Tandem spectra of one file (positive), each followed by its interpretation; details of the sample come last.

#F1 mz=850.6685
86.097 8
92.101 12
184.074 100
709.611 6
Level 3: PC O-42:5 | C50H92NO7P | [M+H]+. Only the total of carbons and double bonds is known. Eluted at 3.1 min. Collision energy 30.
Fragment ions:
- 184.074 = C5H15NO4P+
- 86.097 = C5H12N+

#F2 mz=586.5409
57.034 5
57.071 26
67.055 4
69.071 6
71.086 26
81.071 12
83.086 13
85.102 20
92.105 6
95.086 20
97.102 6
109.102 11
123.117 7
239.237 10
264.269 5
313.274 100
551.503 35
Lipid: DG 16:0_16:0 (C35H68O5, [M+NH4]+). The spectrum gives chain length, not branching or attachment site. Eluted at 3.1 min. Collision energy 30.
Fragment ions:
- 123.117 = C9H15+
- 109.102 = C8H13+
- 97.102 = C7H13+
- 95.086 = C7H11+
- 85.102 = C6H13+
- 83.086 = C6H11+
- 81.071 = C6H9+
- 71.086 = C5H11+
- 69.071 = C5H9+
- 67.055 = C5H7+
- 57.071 = C4H9+
- 57.034 = C3H5O+

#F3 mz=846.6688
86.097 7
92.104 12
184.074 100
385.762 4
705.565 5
Composition C49H94NNaO6P+; not identified further. This ion alone may not settle the call. (p = 0.90). Eluted at 3.1 min. Collision energy 30.
Fragment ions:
- 705.565 = C43H78O5P+ loss of C6H16NNaO
- 86.097 = C5H12N+

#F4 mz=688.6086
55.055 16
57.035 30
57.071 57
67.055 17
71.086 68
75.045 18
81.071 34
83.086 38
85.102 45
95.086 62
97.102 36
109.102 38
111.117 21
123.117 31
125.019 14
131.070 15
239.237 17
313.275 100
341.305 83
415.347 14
Ion C40H82NO7+, likely [M+NH4]+ of C40H78O7; structure open. (p = 0.98). Eluted at 3.1 min. Collision energy 30.
Structure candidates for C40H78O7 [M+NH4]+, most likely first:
- CCCCCCCCCCCCCCCCCC(=O)OCC(O)COCC(O)COC(=O)CCCCCCCCCCCCCCC (in silico) (0.08)
- CCCCCCCCCCCCCCCCCC(=O)OCC(CO)OC(CO)COC(=O)CCCCCCCCCCCCCCC (0.06)
- CC(C)CCCCCCCCCCCCCCC(=O)OCC(O)COCC(O)COC(=O)CCCCCCCCCCCCC(C)C (in silico) (0.05)
- other (0.81)
Fragment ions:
- 313.275 = C19H37O3+
- 239.237 = C16H31O+
- 131.070 = C6H11O3+
- 123.117 = C9H15+
- 111.117 = C8H15+
- 109.102 = C8H13+
- 97.102 = C7H13+
- 95.086 = C7H11+
- 85.102 = C6H13+
- 83.086 = C6H11+
- 81.071 = C6H9+
- 75.045 = C3H7O2+
- 71.086 = C5H11+
- 67.055 = C5H7+
- 57.071 = C4H9+
- 57.035 = C3H5O+
- 55.055 = C4H7+

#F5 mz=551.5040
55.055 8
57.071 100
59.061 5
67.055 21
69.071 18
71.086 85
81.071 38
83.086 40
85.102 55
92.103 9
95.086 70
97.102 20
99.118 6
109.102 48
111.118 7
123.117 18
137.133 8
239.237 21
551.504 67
Composition C35H67O4+; not identified further. (p = 1.00). Eluted at 3.1 min. Collision energy 30.
Fragment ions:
- 551.504 = C35H67O4+ (precursor)
- 137.133 = C10H17+
- 123.117 = C9H15+
- 111.118 = C8H15+
- 109.102 = C8H13+
- 99.118 = C7H15+
- 97.102 = C7H13+
- 95.086 = C7H11+
- 85.102 = C6H13+
- 83.086 = C6H11+
- 81.071 = C6H9+
- 71.086 = C5H11+
- 69.071 = C5H9+
- 67.055 = C5H7+
- 57.071 = C4H9+
- 55.055 = C4H7+

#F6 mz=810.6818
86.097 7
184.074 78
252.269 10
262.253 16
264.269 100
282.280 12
[M+H]+ of HexCer 18:1;O2/24:1, C48H91NO8 (rule-based lipid annotation). Eluted at 3.1 min. Collision energy 30.
Fragment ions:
- 282.280 = C18H36NO+
- 262.253 = C18H32N+

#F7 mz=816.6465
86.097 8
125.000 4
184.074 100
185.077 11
phosphatidylcholine; PC 38:1; C46H90NO8P; [M+H]+. Eluted at 3.1 min. Collision energy 30.
Fragment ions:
- 184.074 = C5H15NO4P+
- 125.000 = C2H6O4P+
- 86.097 = C5H12N+

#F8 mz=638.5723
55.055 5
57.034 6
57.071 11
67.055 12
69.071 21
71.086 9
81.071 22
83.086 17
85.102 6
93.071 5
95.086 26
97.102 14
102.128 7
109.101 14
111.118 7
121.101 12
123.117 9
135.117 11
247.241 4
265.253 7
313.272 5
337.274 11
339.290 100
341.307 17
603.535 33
Head-group and chain ions give diacylglycerol: DG 18:1_18:1, C39H72O5, [M+NH4]+. Chain lengths come from the fragments; sn-positions and double-bond positions are open. Eluted at 3.1 min. Collision energy 30.
Fragment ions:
- 341.307 = C21H41O3+
- 339.290 = C21H39O3+
- 265.253 = C18H33O+
- 135.117 = C10H15+
- 123.117 = C9H15+
- 121.101 = C9H13+
- 111.118 = C8H15+
- 109.101 = C8H13+
- 102.128 = C6H16N+
- 97.102 = C7H13+
- 95.086 = C7H11+
- 93.071 = C7H9+
- 85.102 = C6H13+
- 83.086 = C6H11+
- 81.071 = C6H9+
- 71.086 = C5H11+
- 69.071 = C5H9+
- 67.055 = C5H7+
- 57.071 = C4H9+
- 57.034 = C3H5O+
- 55.055 = C4H7+

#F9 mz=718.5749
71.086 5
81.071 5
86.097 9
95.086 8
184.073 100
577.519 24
[M+H]+ of PC O-32:1, C40H80NO7P (rule-based lipid annotation). Eluted at 3.1 min. Collision energy 30.
Fragment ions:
- 184.073 = C5H15NO4P+
- 95.086 = C7H11+
- 86.097 = C5H12N+
- 81.071 = C6H9+
- 71.086 = C5H11+

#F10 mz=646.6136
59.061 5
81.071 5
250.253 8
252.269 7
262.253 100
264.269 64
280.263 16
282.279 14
[M+H]+ of Cer 42:3;O2, C42H79NO3 (rule-based lipid annotation). Only the total of carbons and double bonds is known. Eluted at 3.1 min. Collision energy 30.
Fragment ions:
- 252.269 = C17H34N+
- 250.253 = C17H32N+
- 81.071 = C6H9+

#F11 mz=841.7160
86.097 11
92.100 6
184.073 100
Lipid: SM 44:2;O2 (C49H97N2O6P, [M+H]+). Only the total of carbons and double bonds is known. Eluted at 3.2 min. Collision energy 30.
Fragment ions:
- 184.073 = C5H15NO4P+
- 86.097 = C5H12N+

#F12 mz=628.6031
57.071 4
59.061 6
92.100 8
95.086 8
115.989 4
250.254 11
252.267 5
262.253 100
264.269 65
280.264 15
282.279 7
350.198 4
Cer 42:3;O2, C42H79NO3, [M+H-H2O]+; ceramide by its class-specific fragments. Eluted at 3.2 min. Collision energy 30.
Fragment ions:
- 262.253 = C18H32N+
- 250.254 = C17H32N+
- 95.086 = C7H11+
- 57.071 = C4H9+

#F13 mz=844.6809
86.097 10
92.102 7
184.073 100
phosphatidylcholine; PC 40:1; C48H94NO8P; [M+H]+. Only the total of carbons and double bonds is known. Eluted at 3.2 min. Collision energy 30.
Fragment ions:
- 184.073 = C5H15NO4P+
- 86.097 = C5H12N+

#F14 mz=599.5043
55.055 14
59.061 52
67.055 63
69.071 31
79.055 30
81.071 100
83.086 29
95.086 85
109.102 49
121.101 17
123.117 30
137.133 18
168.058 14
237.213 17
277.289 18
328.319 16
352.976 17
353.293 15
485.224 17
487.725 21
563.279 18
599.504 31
Composition C37H68NaO4+; not identified further. This ion alone may not settle the call. (p = 0.93). Eluted at 3.2 min. Collision energy 30.
Fragment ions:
- 599.504 = C37H68NaO4+ (precursor)
- 137.133 = C10H17+
- 123.117 = C9H15+
- 121.101 = C9H13+
- 109.102 = C8H13+
- 95.086 = C7H11+
- 83.086 = C6H11+
- 81.071 = C6H9+
- 79.055 = C6H7+
- 69.071 = C5H9+
- 67.055 = C5H7+
- 55.055 = C4H7+

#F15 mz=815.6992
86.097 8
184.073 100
SM 42:1;O2, C47H95N2O6P, [M+H]+; sphingomyelin by its class-specific fragments. Sum composition; the individual chains are not resolved. Eluted at 3.2 min. Collision energy 30.
Fragment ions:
- 184.073 = C5H15NO4P+
- 86.097 = C5H12N+

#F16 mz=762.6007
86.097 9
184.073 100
PC 34:0, C42H84NO8P, [M+H]+; phosphatidylcholine by its class-specific fragments. Sum composition; the individual chains are not resolved. Eluted at 3.2 min. Collision energy 30.
Fragment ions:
- 184.073 = C5H15NO4P+
- 86.097 = C5H12N+

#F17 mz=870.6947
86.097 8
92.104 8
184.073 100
phosphatidylcholine; PC 42:2; C50H96NO8P; [M+H]+. Sum composition; the individual chains are not resolved. Eluted at 3.2 min. Collision energy 30.
Fragment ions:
- 184.073 = C5H15NO4P+
- 86.097 = C5H12N+

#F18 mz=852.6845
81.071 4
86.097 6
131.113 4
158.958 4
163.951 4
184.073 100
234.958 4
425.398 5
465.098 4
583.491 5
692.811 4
ether phosphatidylcholine; PC O-42:4; C50H94NO7P; [M+H]+. Eluted at 3.2 min. Collision energy 30.
Fragment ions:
- 583.491 = C35H68O4P+
- 184.073 = C5H15NO4P+
- 86.097 = C5H12N+
- 81.071 = C6H9+

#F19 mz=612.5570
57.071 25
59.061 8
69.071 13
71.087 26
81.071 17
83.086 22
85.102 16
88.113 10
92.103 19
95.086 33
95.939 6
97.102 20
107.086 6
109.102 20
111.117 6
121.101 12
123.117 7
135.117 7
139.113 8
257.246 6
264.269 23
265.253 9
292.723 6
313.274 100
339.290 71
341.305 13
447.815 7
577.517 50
Composition C37H74NO5+; not identified further. (p = 1.00). Eluted at 3.2 min. Collision energy 30.
Fragment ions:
- 339.290 = C21H39O3+
- 313.274 = C19H37O3+
- 264.269 = C18H34N+
- 139.113 = C9H15O+
- 135.117 = C10H15+
- 123.117 = C9H15+
- 121.101 = C9H13+
- 111.117 = C8H15+
- 109.102 = C8H13+
- 107.086 = C8H11+
- 97.102 = C7H13+
- 95.086 = C7H11+
- 85.102 = C6H13+
- 83.086 = C6H11+
- 81.071 = C6H9+
- 71.087 = C5H11+
- 69.071 = C5H9+
- 57.071 = C4H9+

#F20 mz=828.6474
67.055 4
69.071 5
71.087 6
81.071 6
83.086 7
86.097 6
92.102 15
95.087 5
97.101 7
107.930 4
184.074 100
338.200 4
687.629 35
Composition C47H91NO8P+; not identified further. (p = 0.99). Eluted at 3.2 min. Collision energy 30.
Fragment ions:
- 184.074 = C5H15NO4P+
- 97.101 = C7H13+
- 95.087 = C7H11+
- 86.097 = C5H12N+
- 83.086 = C6H11+
- 81.071 = C6H9+
- 71.087 = C5H11+
- 69.071 = C5H9+
- 67.055 = C5H7+

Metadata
Sample origin: Homo sapiens
Mass spectrometer: Thermo Q Exactive Orbitrap
Sample: extract: methanol; method: positive ion mode, C18 reversed phase; strain: A375; material: melanoma cells; chromatography: Reversed phase; Phenomenex Kinetex C18 (30 x 2.1mm,1.7 um)
Study: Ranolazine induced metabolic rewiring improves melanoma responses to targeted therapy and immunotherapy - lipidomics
